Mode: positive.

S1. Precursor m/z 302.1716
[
70.065 / 3.2%
74.060 / 5.5% "C3H8NO+"
75.056 / 2.5%
86.060 / 10.7% "C4H8NO+"
86.097 / 20.6% "C5H12N+"
115.087 / 10.2% "C5H11N2O+"
132.066 / 100.0% "C5H10NO3+"
133.070 / 3.0%
133.097 / 17.6% "C5H13N2O2+"
143.118 / 65.8% "C7H15N2O+"
144.122 / 2.4%
163.075 / 3.5%
171.113 / 7.4% "C8H15N2O2+"
]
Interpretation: Ion C13H24N3O5+, likely [M+H]+ of C13H23N3O5; structure open. Class: Carboxylic acids and derivatives. (p = 0.98). It comes off at 0.7 min.
Structure candidates for C13H23N3O5 [M+H]+, most likely first: CC(C)CC(NC(=O)CN)C(=O)N1CC(O)CC1C(=O)O, p=27%; CCC(C)C(NC(=O)CN)C(=O)N1CC(O)CC1C(=O)O (in silico), p=6%; other, p=67%

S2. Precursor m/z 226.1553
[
70.066 / 26.0% "C4H8N+"
72.081 / 34.2% "C4H10N+"
127.087 / 100.0% "C6H11N2O+"
128.090 / 2.2%
129.102 / 3.6%
157.098 / 6.0% "C7H13N2O2+"
181.134 / 4.9% "C10H17N2O+"
]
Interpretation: Composition C11H20N3O2+; not identified further. (p = 0.97). It comes off at 0.7 min.

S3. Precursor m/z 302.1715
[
86.060 / 14.5% "C4H8NO+"
86.097 / 17.1% "C5H12N+"
132.066 / 100.0% "C5H10NO3+"
133.069 / 2.7%
143.118 / 49.5% "C7H15N2O+"
144.122 / 2.4%
171.113 / 2.2%
]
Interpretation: Ion C13H24N3O5+, likely [M+H]+ of C13H23N3O5; structure open. Class: Carboxylic acids and derivatives. (p = 1.00). It comes off at 0.7 min.
Structure candidates for C13H23N3O5 [M+H]+, most likely first: CC(C)CC(NC(=O)CN)C(=O)N1CC(O)CC1C(=O)O, p=27%; CCC(C)C(NC(=O)CN)C(=O)N1CC(O)CC1C(=O)O (in silico), p=6%; other, p=67%

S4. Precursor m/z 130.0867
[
55.055 / 10.2% "C4H7+"
61.029 / 3.4%
70.066 / 100.0% "C4H8N+"
71.049 / 3.4%
85.065 / 50.7% "C5H9O+"
88.953 / 6.6%
89.940 / 2.7%
97.008 / 5.8%
98.060 / 29.8% "C5H8NO+"
107.950 / 2.1%
120.024 / 2.0%
130.087 / 6.5% "C6H12NO2+ precursor"
]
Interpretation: Composition C6H12NO2+; not identified further. (p = 1.00). It comes off at 0.8 min.

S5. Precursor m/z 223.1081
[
120.081 / 100.0% "C8H10N+ phenylalanine immonium"
121.085 / 3.0%
149.060 / 2.1% "C9H9O2+ from *C(Cc1ccccc1)C(=O)O"
166.087 / 71.6% "C9H12NO2+ from *NC(Cc1ccccc1)C(=O)O"
167.090 / 2.6%
177.103 / 18.4% "C10H13N2O+"
]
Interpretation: Neutral formula C11H14N2O3 ([M+H]+); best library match Glycyl-L-phenylalanine, SMILES NCC(=O)NC(Cc1ccccc1)C(=O)O. Class: Organic acids and derivatives > Carboxylic acids and derivatives. It comes off at 0.9 min.

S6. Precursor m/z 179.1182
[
105.034 / 8.6% "C7H5O+"
105.070 / 72.8% "C8H9+"
106.073 / 2.4%
122.097 / 100.0% "C8H12N+"
123.100 / 4.4%
179.118 / 23.0% "C10H15N2O+ precursor"
]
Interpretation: Composition C10H15N2O+; not identified further. Class: Carboxylic acids and derivatives. (p = 1.00). It comes off at 1.3 min.

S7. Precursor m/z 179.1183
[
79.996 / 2.6%
105.034 / 8.6% "C7H5O+"
105.070 / 70.0% "C8H9+"
106.073 / 3.2%
108.092 / 2.1%
122.097 / 100.0% "C8H12N+"
123.100 / 5.1%
179.119 / 18.2% "C10H15N2O+ precursor"
]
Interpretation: Composition C10H15N2O+; not identified further. Class: Carboxylic acids and derivatives. (p = 1.00). It comes off at 1.4 min.

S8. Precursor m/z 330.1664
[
60.045 / 29.7% "C2H6NO+"
72.081 / 2.3%
84.045 / 13.9% "C4H6NO+"
86.097 / 55.2% "C5H12N+"
88.039 / 10.1% "C3H6NO2+"
106.050 / 100.0% "C3H8NO3+"
107.053 / 3.3%
129.066 / 7.2% "C5H9N2O2+"
141.066 / 7.2% "C6H9N2O2+"
167.891 / 2.2%
197.129 / 70.5% "C10H17N2O2+"
198.132 / 6.3%
225.125 / 4.8%
312.154 / 3.3%
]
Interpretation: Composition C14H24N3O6+; not identified further. (p = 1.00). It comes off at 1.5 min.
Structure candidates, most likely first: Glu-Leu-Ser, CC(C)CC(NC(=O)C(N)CCC(=O)O)C(=O)NC(CO)C(=O)O as [M+H-H2O]+, p=12%; CC(C)CC(NC(=O)C1CCC(=O)N1)C(=O)NC(CO)C(=O)O as [M+H]+ (in silico), p=7%; Glu-Ile-Ser, CCC(C)C(NC(=O)C(N)CCC(=O)O)C(=O)NC(CO)C(=O)O as [M+H-H2O]+, p=4%; other, p=77%

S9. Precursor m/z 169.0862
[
79.054 / 4.0% "C6H7+"
81.070 / 25.7% "C6H9+"
86.956 / 4.4%
107.086 / 4.3% "C8H11+"
109.065 / 100.0% "C7H9O+"
110.068 / 4.5%
111.044 / 30.8% "C6H7O2+"
123.081 / 36.6% "C8H11O+"
123.117 / 5.4%
127.076 / 10.8% "C7H11O2+"
128.020 / 6.3%
146.030 / 6.8%
151.075 / 9.4% "C9H11O2+"
169.086 / 11.7% "C9H13O3+ precursor"
]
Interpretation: Ion C9H13O3+, likely [M+H]+ of C9H12O3; structure open. (p = 0.81). It comes off at 1.8 min.
Structure candidates for C9H12O3 [M+H]+, most likely first: 3,5-dimethyl-5-(2-oxopropyl)furan-2-one, CC(=O)CC1(C)C=C(C)C(=O)O1, p=10%; 3-methyl-2-(3-oxobutyl)-2H-furan-5-one, CC(=O)CCC1OC(=O)C=C1C, p=8%; CC(=O)CC1(C)OC(C)=CC1=O (in silico), p=4%; other, p=78%

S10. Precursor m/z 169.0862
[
79.054 / 4.6% "C6H7+"
81.070 / 31.4% "C6H9+"
93.070 / 5.0% "C7H9+"
99.081 / 6.5% "C6H11O+"
107.085 / 8.4% "C8H11+"
109.065 / 100.0% "C7H9O+"
111.044 / 31.0% "C6H7O2+"
123.081 / 47.9% "C8H11O+"
123.117 / 8.6%
127.076 / 17.2% "C7H11O2+"
128.020 / 7.6%
146.030 / 5.8%
151.076 / 10.7% "C9H11O2+"
169.086 / 17.2% "C9H13O3+ precursor"
]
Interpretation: Ion C9H13O3+, likely [M+H]+ of C9H12O3; structure open. (p = 0.80). It comes off at 2.0 min.
Structure candidates for C9H12O3 [M+H]+, most likely first: 3-methyl-2-(3-oxobutyl)-2H-furan-5-one, CC(=O)CCC1OC(=O)C=C1C, p=13%; 3,5-dimethyl-5-(2-oxopropyl)furan-2-one, CC(=O)CC1(C)C=C(C)C(=O)O1, p=5%; CC(=O)CCC1=C(C)COC1=O (in silico), p=4%; other, p=78%

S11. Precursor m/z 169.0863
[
81.070 / 32.4% "C6H9+"
95.086 / 4.8% "C7H11+"
99.081 / 5.9% "C6H11O+"
100.025 / 3.8%
107.086 / 8.6% "C8H11+"
109.065 / 100.0% "C7H9O+"
111.044 / 36.9% "C6H7O2+"
123.007 / 3.7%
123.081 / 58.0% "C8H11O+"
123.118 / 4.4%
127.076 / 19.3% "C7H11O2+"
128.019 / 5.7%
151.076 / 5.9% "C9H11O2+"
169.086 / 24.9% "C9H13O3+ precursor"
]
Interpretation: Ion C9H13O3+, likely [M+H]+ of C9H12O3; structure open. (p = 0.95). It comes off at 2.1 min.
Structure candidates for C9H12O3 [M+H]+, most likely first: 3-methyl-2-(3-oxobutyl)-2H-furan-5-one, CC(=O)CCC1OC(=O)C=C1C, p=40%; 3,5-dimethyl-5-(2-oxopropyl)furan-2-one, CC(=O)CC1(C)C=C(C)C(=O)O1, p=10%; CC(=O)CCC1=C(C)COC1=O (in silico), p=5%; other, p=45%

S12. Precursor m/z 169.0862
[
69.034 / 2.5%
79.054 / 3.6% "C6H7+"
81.070 / 32.3% "C6H9+"
95.086 / 3.0% "C7H11+"
107.086 / 2.2% "C8H11+"
109.065 / 100.0% "C7H9O+"
110.069 / 4.2%
111.044 / 20.3% "C6H7O2+"
123.081 / 28.0% "C8H11O+"
123.117 / 2.8%
127.075 / 7.8% "C7H11O2+"
128.020 / 2.1%
151.076 / 3.8% "C9H11O2+"
169.086 / 6.3% "C9H13O3+ precursor"
]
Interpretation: Level 3: related to the [M+H]+ ion of 4-hydroxy-3-methylbenzoic acid, Cc1cc(C(=O)O)ccc1O, with +CH4 (+16.0313 Da). That gives C9H12O3 ([M+H]+). Treat the relationship as a lead only. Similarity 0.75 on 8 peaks. It comes off at 2.3 min.

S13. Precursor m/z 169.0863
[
69.034 / 4.8% "C4H5O+"
79.055 / 5.9% "C6H7+"
81.070 / 30.8% "C6H9+"
93.070 / 6.2% "C7H9+"
99.081 / 6.4% "C6H11O+"
107.086 / 11.8% "C8H11+"
109.065 / 100.0% "C7H9O+"
111.044 / 32.8% "C6H7O2+"
123.081 / 36.1% "C8H11O+"
123.117 / 8.7%
127.076 / 22.0% "C7H11O2+"
128.020 / 7.8%
151.076 / 8.5% "C9H11O2+"
169.086 / 26.9% "C9H13O3+ precursor"
]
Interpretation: Ion C9H13O3+, likely [M+H]+ of C9H12O3; structure open. (p = 0.81). It comes off at 2.4 min.
Structure candidates for C9H12O3 [M+H]+, most likely first: 3,5-dimethyl-5-(2-oxopropyl)furan-2-one, CC(=O)CC1(C)C=C(C)C(=O)O1, p=10%; 3-methyl-2-(3-oxobutyl)-2H-furan-5-one, CC(=O)CCC1OC(=O)C=C1C, p=8%; CC(=O)CC1(C)OC(C)=CC1=O (in silico), p=4%; other, p=78%

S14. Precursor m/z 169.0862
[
81.070 / 36.2% "C6H9+"
99.081 / 5.2% "C6H11O+"
107.086 / 6.1% "C8H11+"
109.065 / 100.0% "C7H9O+"
109.102 / 6.1%
111.044 / 28.1% "C6H7O2+"
123.081 / 35.1% "C8H11O+"
123.117 / 7.2%
127.076 / 12.4% "C7H11O2+"
128.020 / 6.1%
141.092 / 4.1% "C8H13O2+"
146.029 / 5.0%
151.076 / 5.4% "C9H11O2+"
169.087 / 14.5% "C9H13O3+ precursor"
]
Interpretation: Ion C9H13O3+, likely [M+H]+ of C9H12O3; structure open. (p = 0.81). It comes off at 2.5 min.
Structure candidates for C9H12O3 [M+H]+, most likely first: 3-methyl-2-(3-oxobutyl)-2H-furan-5-one, CC(=O)CCC1OC(=O)C=C1C, p=13%; 3,5-dimethyl-5-(2-oxopropyl)furan-2-one, CC(=O)CC1(C)C=C(C)C(=O)O1, p=5%; CC(=O)CCC1=C(C)COC1=O (in silico), p=4%; other, p=78%

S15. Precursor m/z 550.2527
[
60.045 / 10.6% "C2H6NO+"
86.097 / 3.3%
136.076 / 100.0% "C8H10NO+"
137.079 / 4.4%
177.103 / 3.8%
197.129 / 6.0% "C10H17N2O2+"
205.098 / 6.9% "C11H13N2O2+"
222.076 / 3.3%
223.108 / 32.3% "C11H15N2O3+"
224.111 / 2.4%
225.124 / 5.8% "C11H17N2O3+"
239.103 / 11.2% "C11H15N2O4+"
251.103 / 4.5% "C12H15N2O4+"
312.155 / 3.8%
]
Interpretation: Ion C25H36N5O9+, likely [M+H]+ of C25H35N5O9; structure open. Class: Polypeptides. (p = 0.98). It comes off at 2.6 min.
Structure candidates for C25H35N5O9 [M+H]+, most likely first: CC(C)CC(NC(=O)C1CCC(=O)N1)C(=O)NC(CO)C(=O)NC(Cc1ccc(O)cc1)C(=O)NCC(=O)O (in silico), p=12%; CCC(C)C(NC(=O)C1CCC(=O)N1)C(=O)NC(CO)C(=O)NC(Cc1ccc(O)cc1)C(=O)NCC(=O)O (in silico), p=4%; other, p=84%

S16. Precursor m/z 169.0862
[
79.054 / 4.6% "C6H7+"
81.070 / 36.3% "C6H9+"
95.085 / 3.5%
109.065 / 100.0% "C7H9O+"
109.102 / 5.2%
110.068 / 4.5%
111.044 / 30.6% "C6H7O2+"
123.081 / 41.9% "C8H11O+"
123.117 / 4.5%
127.076 / 11.0% "C7H11O2+"
146.030 / 5.0%
151.075 / 7.0% "C9H11O2+"
151.111 / 3.4%
169.086 / 14.4% "C9H13O3+ precursor"
]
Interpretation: Ion C9H13O3+, likely [M+H]+ of C9H12O3; structure open. (p = 0.81). It comes off at 2.6 min.
Structure candidates for C9H12O3 [M+H]+, most likely first: 3,5-dimethyl-5-(2-oxopropyl)furan-2-one, CC(=O)CC1(C)C=C(C)C(=O)O1, p=10%; 3-methyl-2-(3-oxobutyl)-2H-furan-5-one, CC(=O)CCC1OC(=O)C=C1C, p=8%; CC(=O)CC1(C)OC(C)=CC1=O (in silico), p=4%; other, p=78%

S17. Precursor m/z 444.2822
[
72.081 / 100.0% "C4H10N+"
86.097 / 8.3% "C5H12N+"
129.103 / 38.3% "C6H13N2O+"
132.102 / 10.6% "C6H14NO2+"
143.119 / 4.2% "C7H15N2O+"
157.097 / 44.0% "C7H13N2O2+"
189.124 / 19.7% "C8H17N2O3+"
211.145 / 5.6% "C11H19N2O2+"
214.118 / 3.2%
238.156 / 3.1%
256.167 / 2.7%
288.192 / 4.7% "C13H26N3O4+"
]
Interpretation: Ion C20H38N5O6+, likely [M+H]+ of C20H37N5O6; structure open. (p = 0.93). It comes off at 2.7 min.
Structure candidates for C20H37N5O6 [M+H]+, most likely first: CC(NC(=O)C(NC(=O)C(NC(=O)C(NC(=O)CN)C(C)C)C(C)C)C(C)C)C(=O)O (in silico), p=12%; CC(NC(=O)C(NC(=O)C(NC(=O)CN)C(C)C)C(C)C)C(=O)NC(C(=O)O)C(C)C (in silico), p=3%; other, p=85%

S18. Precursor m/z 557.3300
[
70.066 / 40.6% "C4H8N+"
74.060 / 3.4%
86.097 / 14.1% "C5H12N+"
127.087 / 17.7% "C6H11N2O+"
143.118 / 19.1% "C7H15N2O+"
155.082 / 25.5% "C7H11N2O2+"
171.113 / 9.3% "C8H15N2O2+"
183.149 / 6.2% "C10H19N2O+"
229.155 / 100.0% "C11H21N2O3+"
230.158 / 8.3%
254.150 / 5.2% "C12H20N3O3+"
283.177 / 4.0%
286.176 / 11.7% "C11H22N6O3+•"
311.172 / 4.7% "C14H23N4O4+"
]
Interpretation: Ion C25H45N6O8+, likely [M+H]+ of C25H44N6O8; structure open. (p = 0.96). It comes off at 2.7 min.

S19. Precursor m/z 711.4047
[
70.066 / 57.7% "C4H8N+"
86.097 / 27.8% "C5H12N+"
127.087 / 10.5% "C6H11N2O+"
136.076 / 100.0% "C8H10NO+"
143.119 / 14.4% "C7H15N2O+"
155.082 / 29.5% "C7H11N2O2+"
173.093 / 22.1% "C7H13N2O3+"
183.150 / 44.0% "C10H19N2O+"
193.098 / 8.9% "C10H13N2O2+"
211.144 / 14.2% "C11H19N2O2+"
223.107 / 13.5%
240.170 / 8.8%
268.166 / 11.6% "C13H22N3O3+"
311.173 / 9.3%
]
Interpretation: Composition C32H55N8O10+; not identified further. Class: Carboxylic acids and derivatives. (p = 0.97). It comes off at 2.8 min.

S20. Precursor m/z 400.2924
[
55.055 / 3.0%
72.081 / 100.0% "C4H10N+"
73.084 / 2.6%
86.097 / 10.0% "C5H12N+"
88.112 / 20.8% "C5H14N+"
129.103 / 41.2% "C6H13N2O+"
145.134 / 77.2% "C7H17N2O+"
146.138 / 3.3%
157.097 / 42.5% "C7H13N2O2+"
199.181 / 11.1% "C11H23N2O+"
211.146 / 8.2%
214.119 / 2.8%
244.203 / 10.4% "C12H26N3O2+"
256.165 / 2.2%
]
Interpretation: Ion C19H38N5O4+, likely [M+H]+ of C19H37N5O4; structure open. (p = 0.99). It comes off at 2.8 min.

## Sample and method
Species: Homo sapiens
Instrument: Q Exactive
Preparation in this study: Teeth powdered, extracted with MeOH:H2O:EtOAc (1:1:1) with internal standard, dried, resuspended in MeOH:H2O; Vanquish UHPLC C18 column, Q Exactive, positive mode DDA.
Treatment: no bleaching (control)
Material: tooth crown (enamel and dentin)
Method: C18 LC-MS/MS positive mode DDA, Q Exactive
Dataset: phase 3 300 human teeth samples
Tags: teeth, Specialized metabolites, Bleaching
